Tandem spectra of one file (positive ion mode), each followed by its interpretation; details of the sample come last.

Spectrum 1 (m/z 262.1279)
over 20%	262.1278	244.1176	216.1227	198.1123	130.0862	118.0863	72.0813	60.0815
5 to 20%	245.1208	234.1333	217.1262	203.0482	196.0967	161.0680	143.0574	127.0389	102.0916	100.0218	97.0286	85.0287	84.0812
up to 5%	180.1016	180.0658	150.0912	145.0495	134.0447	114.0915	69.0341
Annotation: Composition C11H20NO6+; not identified further. Likely class: Carboxylic acids and derivatives. Elutes at 2.1 min. Energy setting: 30.
Peak assignments: 60.0815 C3H10N+; 69.0341 C4H5O+ loss of C7H15NO5; 72.0813 C4H10N+ loss of C7H10O6; 84.0812 C5H10N+ loss of C6H10O6; 85.0287 C4H5O2+ loss of C7H15NO4; 97.0286 C5H5O2+ loss of C6H15NO4; 102.0916 C5H12NO+ loss of C6H8O5; 118.0863 C5H12NO2+ loss of C6H8O4; 127.0389 C6H7O3+ loss of C5H13NO3; 130.0862 C6H12NO2+ loss of C5H8O4; 150.0912 C9H12NO+ loss of C2H8O5; 196.0967 C10H14NO3+ loss of CH6O3; 198.1123 C10H16NO3+ loss of CH2O2 + H2O; 216.1227 C10H18NO4+ loss of CH2O2; 234.1333 C10H20NO5+ loss of CO; 244.1176 C11H18NO5+ loss of H2O; 262.1278 precursor

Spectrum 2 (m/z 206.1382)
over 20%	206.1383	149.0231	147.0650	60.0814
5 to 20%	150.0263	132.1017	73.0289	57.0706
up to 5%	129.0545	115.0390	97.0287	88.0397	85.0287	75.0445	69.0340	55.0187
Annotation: Composition C9H20NO4+; not identified further. Elutes at 1.8 min. Energy setting: 30.
Chance of each structure for C9H20NO4 [M]+: C[N+](C)(C)CCC(=O)OCC(O)CO (in silico), p=10%; COC(=O)CC(O)C(O)C[N+](C)(C)C (in silico), p=7%; none of these, p=83%
Peak assignments: 55.0187 C3H3O+ loss of C6H17NO3; 57.0706 C4H9+ loss of C5H11NO4; 60.0814 C3H10N+ loss of C6H10O4; 69.0340 C4H5O+ loss of C5H15NO3; 73.0289 C3H5O2+ loss of C6H15NO2; 75.0445 C3H7O2+ loss of C6H13NO2; 97.0287 C5H5O2+ loss of C4H15NO2; 129.0545 C6H9O3+ loss of C3H11NO; 132.1017 C6H14NO2+ loss of C3H6O2; 147.0650 C6H11O4+ loss of C3H9N; 206.1383 precursor

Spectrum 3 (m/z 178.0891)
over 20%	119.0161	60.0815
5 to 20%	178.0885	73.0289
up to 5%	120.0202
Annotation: Composition C7H16NO2S+; not identified further. Elutes at 2.0 min. Energy setting: 30.
Peak assignments: 60.0815 C3H10N+ loss of C4H6O2S; 73.0289 C3H5O2+ loss of C4H11NS; 119.0161 C4H7O2S+ loss of C3H9N; 178.0885 precursor

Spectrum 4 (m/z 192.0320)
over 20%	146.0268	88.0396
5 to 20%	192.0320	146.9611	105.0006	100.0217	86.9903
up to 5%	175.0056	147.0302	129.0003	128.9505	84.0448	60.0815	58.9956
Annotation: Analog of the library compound (O=C(O)CC(NCCS)C(=O)O); mass difference -2.0157, -H2. So [M+H]+ of C6H9NO4S. Probably two fewer hydrogens (one more ring or double bond); the site is not known. The formula is firmer than the structure. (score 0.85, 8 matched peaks). Elutes at 1.8 min. Energy setting: 30.
Peak assignments: 58.9956 C2H3S+ loss of C4H7NO4; 86.9903 C3H3OS+ loss of C3H7NO3; 88.0396 C3H6NO2+ loss of C3H4O2S; 100.0217 C4H6NS+ loss of C2H4O4; 105.0006 C3H5O2S+ loss of C3H5NO2; 129.0003 C5H5O2S+ loss of CH5NO2; 146.0268 C5H8NO2S+ loss of CH2O2; 192.0320 precursor

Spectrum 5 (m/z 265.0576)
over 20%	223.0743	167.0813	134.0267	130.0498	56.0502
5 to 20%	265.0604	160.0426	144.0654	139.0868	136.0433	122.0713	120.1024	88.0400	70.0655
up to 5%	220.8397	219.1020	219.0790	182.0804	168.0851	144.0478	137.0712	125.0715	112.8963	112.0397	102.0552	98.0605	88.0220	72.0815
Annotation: Composition C8H14N2O6P+; not identified further. Another ion of the same compound would help confirm this. Elutes at 2.0 min. Energy setting: 30.
Peak assignments: 56.0502 C3H6N+; 70.0655 C4H8N+ loss of C4H6NO6P; 88.0400 C3H6NO2+ loss of C5H8NO4P; 112.0397 C5H6NO2+ loss of C3H8NO4P; 120.1024 C5H14NO2+ loss of C3NO4P; 130.0498 C5H8NO3+ loss of C3H6NO3P; 139.0868 C7H11N2O+ loss of CH3O5P; 144.0654 C6H10NO3+ loss of C2H4NO3P; 167.0813 C8H11N2O2+ loss of H3PO4; 265.0604 precursor

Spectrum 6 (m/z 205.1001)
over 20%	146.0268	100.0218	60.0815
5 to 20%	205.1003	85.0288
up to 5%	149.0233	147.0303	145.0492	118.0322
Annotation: Tentative composition C8H17N2O2S+. Likely class: Carboxylic acids and derivatives. Elutes at 2.1 min. Energy setting: 30.
Chance of each structure for C8H17N2O2S [M]+: C[N+](C)(C)CC1NC(C(=O)O)CS1 (in silico), p=17%; none of these, p=83%
Peak assignments: 60.0815 C3H10N+ loss of C5H7NO2S; 85.0288 C4H5O2+ loss of C4H12N2S; 100.0218 C4H6NS+ loss of C4H11NO2; 118.0322 C4H8NOS+ loss of C4H9NO; 146.0268 C5H8NO2S+ loss of C3H9N; 205.1003 precursor

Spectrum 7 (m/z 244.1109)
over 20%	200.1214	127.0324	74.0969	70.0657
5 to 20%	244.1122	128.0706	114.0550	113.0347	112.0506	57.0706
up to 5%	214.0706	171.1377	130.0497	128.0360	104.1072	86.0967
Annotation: Composition C10H18N3O2S+; not identified further. Elutes at 1.9 min. Energy setting: 30.
Chance of each structure for C10H17N3O2S [M+H]+: CC[N+](C)(C)C(Cc1c[nH]c(=S)[nH]1)C(=O)[O-], p=12%; none of these, p=88%
Peak assignments: 57.0706 C4H9+ loss of C6H9N3O2S; 70.0657 C4H8N+ loss of C6H10N2O2S; 74.0969 C4H12N+ loss of C6H6N2O2S; 112.0506 C4H6N3O+ loss of C6H12OS; 113.0347 C4H5N2O2+ loss of C6H13NS; 114.0550 C5H8NO2+ loss of C5H10N2S; 127.0324 C5H7N2S+ loss of C5H11NO2; 128.0706 C6H10NO2+ loss of C4H8N2S; 200.1214 C9H18N3S+ loss of CO2; 244.1122 precursor

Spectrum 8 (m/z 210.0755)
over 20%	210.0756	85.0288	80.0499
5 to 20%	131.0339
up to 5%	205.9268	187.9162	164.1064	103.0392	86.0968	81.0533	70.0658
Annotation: C10H12NO4+; most likely C10H12NO4 as [M]+. No structure assigned. Elutes at 2.0 min. Energy setting: 30.
Chance of each structure for C10H12NO4 [M]+: O=C(O)CCC(C(=O)O)[n+]1ccccc1 (in silico), p=22%; none of these, p=78%
Peak assignments: 70.0658 C4H8N+ loss of C6H4O4; 80.0499 C5H6N+ loss of C5H6O4; 85.0288 C4H5O2+ loss of C6H7NO2; 131.0339 C5H7O4+ loss of C5H5N; 210.0756 precursor

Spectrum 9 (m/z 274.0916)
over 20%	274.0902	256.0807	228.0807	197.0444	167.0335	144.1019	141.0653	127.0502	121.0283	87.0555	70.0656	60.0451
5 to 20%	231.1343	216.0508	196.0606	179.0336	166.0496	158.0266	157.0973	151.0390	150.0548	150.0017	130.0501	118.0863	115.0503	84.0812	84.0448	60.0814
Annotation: Composition C11H16NO7+; not identified further. Elutes at 1.8 min. Energy setting: 30.
Chance of each structure: N-acetylneuraminate, CC(=O)NC1C(O)CC(O)(C(=O)O)OC1C(O)C(O)CO as [M+H-2H2O]+, p=14%; 5-N-Acetyl-2-deoxy-2,3-didehydro-neuraminic acid, CC(=O)NC1C(O)C=C(C(=O)O)OC1C(O)C(O)CO as [M+H-H2O]+, p=14%; none of these, p=72%
Peak assignments: 60.0451 C2H6NO+; 60.0814 C3H10N+; 70.0656 C4H8N+; 84.0448 C4H6NO+ loss of C7H10O6; 84.0812 C5H10N+ loss of C6H6O7; 118.0863 C5H12NO2+ loss of C6H4O5; 121.0283 C7H5O2+ loss of C4H11NO5; 130.0501 C5H8NO3+ loss of C6H8O4; 144.1019 C7H14NO2+ loss of C4H2O5; 150.0548 C8H8NO2+ loss of C3H8O5; 151.0390 C8H7O3+ loss of C3H9NO4; 166.0496 C8H8NO3+ loss of C3H8O4; 167.0335 C8H7O4+ loss of C3H9NO3; 179.0336 C9H7O4+ loss of C2H9NO3; 196.0606 C9H10NO4+ loss of C2H6O3; 197.0444 C9H9O5+ loss of C2H7NO2; 216.0508 C8H10NO6+ loss of C3H6O; 274.0902 precursor

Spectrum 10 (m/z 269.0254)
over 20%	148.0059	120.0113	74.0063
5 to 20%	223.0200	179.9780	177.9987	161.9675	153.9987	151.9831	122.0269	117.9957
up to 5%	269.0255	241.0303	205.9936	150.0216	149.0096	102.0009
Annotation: C7H13N2O5S2+; most likely C7H12N2O5S2 as [M+H]+. No structure assigned. Likely class: Carboxylic acids and derivatives. Elutes at 1.8 min. Energy setting: 30.
Chance of each structure for C7H12N2O5S2 [M+H]+: NC(CSSCC(NC=O)C(=O)O)C(=O)O (in silico), p=16%; none of these, p=84%
Peak assignments: 74.0063 C2H4NS+ loss of C5H9NO5S; 117.9957 C3H4NO2S+ loss of C4H9NO3S; 120.0113 C3H6NO2S+ loss of C4H7NO3S; 122.0269 C3H8NO2S+ loss of C4H5NO3S; 148.0059 C4H6NO3S+ loss of C3H7NO2S; 151.9831 C3H6NO2S2+ loss of C4H7NO3; 153.9987 C3H8NO2S2+ loss of C4H5NO3; 161.9675 C4H4NO2S2+ loss of C3H9NO3; 177.9987 C5H8NO2S2+ loss of C2H5NO3; 179.9780 C4H6NO3S2+ loss of C3H7NO2; 223.0200 C6H11N2O3S2+ loss of CH2O2; 269.0255 precursor

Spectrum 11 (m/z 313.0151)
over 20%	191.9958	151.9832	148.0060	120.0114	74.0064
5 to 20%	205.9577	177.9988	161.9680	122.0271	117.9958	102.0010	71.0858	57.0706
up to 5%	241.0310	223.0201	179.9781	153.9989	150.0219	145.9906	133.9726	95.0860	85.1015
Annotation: C8H13N2O7S2+; most likely C8H12N2O7S2 as [M+H]+. No structure assigned. Likely class: Carboxylic acids and derivatives. Elutes at 1.9 min. Energy setting: 30.
Chance of each structure for C8H12N2O7S2 [M+H]+: NC(CSSCC(NC(=O)C(=O)O)C(=O)O)C(=O)O, p=46%; NC(CSSCC(N)C(=O)OC(=O)O)C(=O)OC=O, p=5%; none of these, p=49%
Peak assignments: 57.0706 C4H9+; 71.0858 C5H11+; 74.0064 C2H4NS+; 85.1015 C6H13+; 102.0010 C3H4NOS+; 117.9958 C3H4NO2S+ loss of C5H9NO5S; 120.0114 C3H6NO2S+ loss of C5H7NO5S; 122.0271 C3H8NO2S+ loss of C5H5NO5S; 148.0060 C4H6NO3S+ loss of C4H7NO4S; 179.9781 C4H6NO3S2+ loss of C4H7NO4; 191.9958 C5H6NO5S+ loss of C3H7NO2S; 205.9577 C5H4NO4S2+ loss of C3H9NO3; 241.0310 C6H13N2O4S2+ loss of C2O3

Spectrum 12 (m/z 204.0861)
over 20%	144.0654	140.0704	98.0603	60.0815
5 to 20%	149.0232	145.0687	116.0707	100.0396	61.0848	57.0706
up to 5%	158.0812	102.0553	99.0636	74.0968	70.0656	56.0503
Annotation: C8H14NO5+; most likely C8H13NO5 as [M+H]+. No structure assigned. Likely class: Carboxylic acids and derivatives. Elutes at 1.9 min. Energy setting: 30.
Chance of each structure for C8H13NO5 [M+H]+: N2-Acetyl-aminoadipate, CC(=O)NC(CCCC(=O)O)C(=O)O, p=10%; none of these, p=90%
Peak assignments: 57.0706 C4H9+ loss of C4H5NO5; 60.0815 C3H10N+ loss of C5H4O5; 98.0603 C5H8NO+ loss of C3H6O4; 100.0396 C4H6NO2+ loss of C4H8O3; 116.0707 C5H10NO2+ loss of C3H4O3; 140.0704 C7H10NO2+ loss of CH2O2 + H2O; 144.0654 C6H10NO3+ loss of C2H4O2; 158.0812 C7H12NO3+ loss of CH2O2

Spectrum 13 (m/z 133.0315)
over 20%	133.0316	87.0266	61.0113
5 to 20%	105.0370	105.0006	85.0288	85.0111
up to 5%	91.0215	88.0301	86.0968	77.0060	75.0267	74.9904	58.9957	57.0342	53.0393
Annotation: Composition C5H9O2S+; not identified further. Likely class: Lactones. Elutes at 2.1 min. Energy setting: 30.
Peak assignments: 57.0342 C3H5O+ loss of C2H4OS; 58.9957 C2H3S+ loss of C3H6O2; 61.0113 C2H5S+ loss of C3H4O2; 75.0267 C3H7S+ loss of C2H2O2; 85.0111 C4H5S+ loss of CH4O2; 85.0288 C4H5O2+ loss of CH4S; 87.0266 C4H7S+ loss of CH2O2; 105.0006 C3H5O2S+ loss of C2H4; 105.0370 C4H9OS+ loss of CO; 133.0316 precursor

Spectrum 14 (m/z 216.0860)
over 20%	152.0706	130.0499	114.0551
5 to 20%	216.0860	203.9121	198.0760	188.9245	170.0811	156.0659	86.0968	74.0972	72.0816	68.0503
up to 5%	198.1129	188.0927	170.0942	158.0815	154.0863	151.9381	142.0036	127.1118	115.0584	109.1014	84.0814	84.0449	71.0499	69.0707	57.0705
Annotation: C9H14NO5+; most likely C9H13NO5 as [M+H]+. No structure assigned. Likely class: Carboxylic acids and derivatives. Elutes at 1.9 min. Energy setting: 30.
Peak assignments: 68.0503 C4H6N+ loss of C5H8O5; 72.0816 C4H10N+ loss of C5H4O5; 86.0968 C5H12N+ loss of C4H2O5; 114.0551 C5H8NO2+ loss of C4H6O3; 130.0499 C5H8NO3+ loss of C4H6O2; 152.0706 C8H10NO2+ loss of CH2O2 + H2O; 156.0659 C7H10NO3+ loss of C2H4O2; 170.0811 C8H12NO3+ loss of CH2O2; 198.0760 C9H12NO4+ loss of H2O; 216.0860 precursor

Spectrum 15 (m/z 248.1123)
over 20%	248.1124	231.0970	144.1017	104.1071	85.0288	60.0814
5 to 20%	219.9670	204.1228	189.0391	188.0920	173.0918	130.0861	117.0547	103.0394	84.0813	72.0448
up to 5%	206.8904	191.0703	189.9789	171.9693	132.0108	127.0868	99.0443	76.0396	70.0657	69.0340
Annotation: Fragments are those of a acylcarnitine. Mass fits CAR 3:1;O2, C10H17NO6, as [M+H]+. Elutes at 2.0 min. Energy setting: 30.
Peak assignments: 60.0814 C3H10N+ loss of C7H8O6; 72.0448 C3H6NO+ loss of C7H12O5; 84.0813 C5H10N+ loss of C5H8O6; 85.0288 C4H5O2+ loss of C6H13NO4; 103.0394 C4H7O3+ loss of C6H11NO3; 104.1071 C5H14NO+ loss of C5H4O5; 117.0547 C5H9O3+ loss of C5H9NO3; 130.0861 C6H12NO2+ loss of C4H6O4; 144.1017 C7H14NO2+ loss of C3H4O4; 188.0920 C8H14NO4+ loss of C2H4O2; 189.0391 C7H9O6+ loss of C3H9N; 204.1228 C9H18NO4+ loss of CO2; 248.1124 precursor

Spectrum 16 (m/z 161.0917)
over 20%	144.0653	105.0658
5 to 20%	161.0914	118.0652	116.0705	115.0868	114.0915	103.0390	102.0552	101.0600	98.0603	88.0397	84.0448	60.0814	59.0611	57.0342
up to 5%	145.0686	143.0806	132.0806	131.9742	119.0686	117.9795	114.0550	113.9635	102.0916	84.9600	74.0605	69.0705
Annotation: C6H13N2O3+; most likely C6H12N2O3 as [M+H]+. No structure assigned. Elutes at 1.9 min. Energy setting: 30.
Chance of each structure for C6H12N2O3 [M+H]+: 2-amino-3-(propanoylamino)propanoic acid, CCC(=O)NCC(N)C(=O)O, p=15%; none of these, p=85%
Peak assignments: 57.0342 C3H5O+ loss of C3H8N2O2; 59.0611 C2H7N2+ loss of C4H6O3; 60.0814 C3H10N+ loss of C3H3NO3; 84.0448 C4H6NO+ loss of C2H7NO2; 88.0397 C3H6NO2+ loss of C3H7NO; 98.0603 C5H8NO+ loss of CH5NO2; 101.0600 C5H9O2+ loss of CH4N2O; 102.0552 C4H8NO2+ loss of C2H5NO; 103.0390 C4H7O3+ loss of C2H6N2; 105.0658 C3H9N2O2+ loss of C3H4O; 115.0868 C5H11N2O+ loss of CH2O2; 116.0705 C5H10NO2+ loss of CH3NO; 144.0653 C6H10NO3+ loss of NH3; 161.0914 precursor

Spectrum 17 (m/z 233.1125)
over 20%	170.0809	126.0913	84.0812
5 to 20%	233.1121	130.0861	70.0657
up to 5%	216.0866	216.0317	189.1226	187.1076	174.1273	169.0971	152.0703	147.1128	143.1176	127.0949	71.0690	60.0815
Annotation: C9H17N2O5+; most likely C9H16N2O5 as [M+H]+. No structure assigned. Likely class: Carboxylic acids and derivatives. Elutes at 2.0 min. Energy setting: 30.
Chance of each structure for C9H16N2O5 [M+H]+: 2-amino-6-[(2-carboxyacetyl)amino]hexanoic acid, NC(CCCCNC(=O)CC(=O)O)C(=O)O, p=24%; none of these, p=76%
Peak assignments: 70.0657 C4H8N+ loss of C5H9NO5; 84.0812 C5H10N+ loss of C4H7NO5; 126.0913 C7H12NO+ loss of C2H5NO4; 130.0861 C6H12NO2+ loss of C3H5NO3; 170.0809 C8H12NO3+ loss of CH5NO2; 233.1121 precursor

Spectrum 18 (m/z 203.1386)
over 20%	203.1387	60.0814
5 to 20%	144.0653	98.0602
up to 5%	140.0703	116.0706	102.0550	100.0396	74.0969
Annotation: Composition C9H19N2O3+; not identified further. Likely class: Carboxylic acids and derivatives. Elutes at 1.8 min. Energy setting: 30.
Peak assignments: 60.0814 C3H10N+ loss of C6H9NO3; 98.0602 C5H8NO+ loss of C4H11NO2; 100.0396 C4H6NO2+ loss of C5H13NO; 116.0706 C5H10NO2+ loss of C4H9NO; 140.0703 C7H10NO2+ loss of C2H9NO; 144.0653 C6H10NO3+ loss of C3H9N; 203.1387 precursor

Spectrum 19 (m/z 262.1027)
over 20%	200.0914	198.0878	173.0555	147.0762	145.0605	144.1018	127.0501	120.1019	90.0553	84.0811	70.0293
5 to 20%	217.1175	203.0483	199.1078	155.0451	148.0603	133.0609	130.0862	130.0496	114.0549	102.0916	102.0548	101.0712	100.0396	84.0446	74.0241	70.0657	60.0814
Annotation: C9H16N3O6+; most likely C9H15N3O6 as [M+H]+. No structure assigned. Elutes at 1.8 min. Energy setting: 30.
Peak assignments: 60.0814 C3H10N+; 70.0293 C3H4NO+ loss of C6H12N2O5; 70.0657 C4H8N+ loss of C5H8N2O6; 74.0241 C2H4NO2+ loss of C7H12N2O4; 84.0446 C4H6NO+ loss of C5H10N2O5; 84.0811 C5H10N+ loss of C4H6N2O6; 90.0553 C3H8NO2+ loss of C6H8N2O4; 100.0396 C4H6NO2+ loss of C5H10N2O4; 101.0712 C4H9N2O+ loss of C5H7NO5; 102.0548 C4H8NO2+ loss of C5H8N2O4; 102.0916 C5H12NO+ loss of C4H4N2O5; 114.0549 C5H8NO2+ loss of C4H8N2O4; 120.1019 C5H14NO2+ loss of C4H2N2O4; 127.0501 C5H7N2O2+ loss of C4H9NO4; 130.0496 C5H8NO3+ loss of C4H8N2O3; 130.0862 C6H12NO2+ loss of C3H4N2O4; 133.0609 C4H9N2O3+ loss of C5H7NO3; 144.1018 C7H14NO2+ loss of C2H2N2O4; 145.0605 C5H9N2O3+ loss of C4H7NO3; 147.0762 C5H11N2O3+ loss of C4H5NO3; 148.0603 C5H10NO4+ loss of C4H6N2O2; 155.0451 C6H7N2O3+ loss of C3H9NO3; 173.0555 C6H9N2O4+ loss of C3H7NO2; 198.0878 C8H12N3O3+ loss of CH2O2 + H2O

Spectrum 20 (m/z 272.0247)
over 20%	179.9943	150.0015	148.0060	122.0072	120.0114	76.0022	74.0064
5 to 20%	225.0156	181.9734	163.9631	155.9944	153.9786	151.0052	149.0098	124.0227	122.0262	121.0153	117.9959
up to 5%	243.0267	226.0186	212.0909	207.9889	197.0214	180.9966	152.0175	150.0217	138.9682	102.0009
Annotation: No confident match or formula. Elutes at 1.8 min. Energy setting: 30.

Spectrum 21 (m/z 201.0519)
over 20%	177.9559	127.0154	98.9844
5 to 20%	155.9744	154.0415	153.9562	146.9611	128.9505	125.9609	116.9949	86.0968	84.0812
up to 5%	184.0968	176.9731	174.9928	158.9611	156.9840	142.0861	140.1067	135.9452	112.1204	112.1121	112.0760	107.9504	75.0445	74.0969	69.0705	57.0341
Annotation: C5H14O6P+; most likely C5H13O6P as [M+H]+. No structure assigned. Elutes at 1.9 min. Energy setting: 30.
Chance of each structure for C5H13O6P [M+H]+: 1,3-dihydroxypropan-2-yl ethyl hydrogen phosphate, CCOP(=O)(O)OC(CO)CO, p=9%; 2,3-dihydroxypropyl ethyl hydrogen phosphate, CCOP(=O)(O)OCC(O)CO, p=8%; none of these, p=83%
Peak assignments: 98.9844 H4O4P+ loss of C5H10O2; 116.9949 H6O5P+ loss of C5H8O; 127.0154 C2H8O4P+ loss of C3H6O2

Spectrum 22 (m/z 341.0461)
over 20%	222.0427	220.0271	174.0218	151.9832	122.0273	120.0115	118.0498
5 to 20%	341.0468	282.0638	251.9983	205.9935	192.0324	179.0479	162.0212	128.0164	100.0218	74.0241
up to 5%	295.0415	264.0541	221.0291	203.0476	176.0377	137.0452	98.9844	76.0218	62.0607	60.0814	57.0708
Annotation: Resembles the [M+H]+ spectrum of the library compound (CC(NC(CSSCC(N)C(=O)O)C(=O)O)C(=O)O, m/z 313.0523); the precursor differs by +CO. Ion C10H17N2O7S2+, neutral C10H16N2O7S2. The formula is firmer than the structure. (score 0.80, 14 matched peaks). Elutes at 1.9 min. Energy setting: 30.
Peak assignments: 74.0241 C2H4NO2+; 100.0218 C4H6NS+; 118.0498 C4H8NO3+; 120.0115 C3H6NO2S+; 122.0273 C3H8NO2S+; 128.0164 C5H6NOS+; 174.0218 C6H8NO3S+ loss of C4H9NO4S; 176.0377 C6H10NO3S+ loss of C4H7NO4S; 192.0324 C6H10NO4S+ loss of C4H7NO3S; 220.0271 C7H10NO5S+ loss of C3H7NO2S; 222.0427 C7H12NO5S+ loss of C3H5NO2S; 295.0415 C9H15N2O5S2+ loss of CH2O2; 341.0468 precursor

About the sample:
Source: Mus musculus
Acquired on: Thermo Q Exactive Orbitrap
Method: positive mode
Strain: C57BL/6
Time: day 21 after surgery
Material: kidney
Treatment: unilateral ischemia-reperfusion (UIR)
Study: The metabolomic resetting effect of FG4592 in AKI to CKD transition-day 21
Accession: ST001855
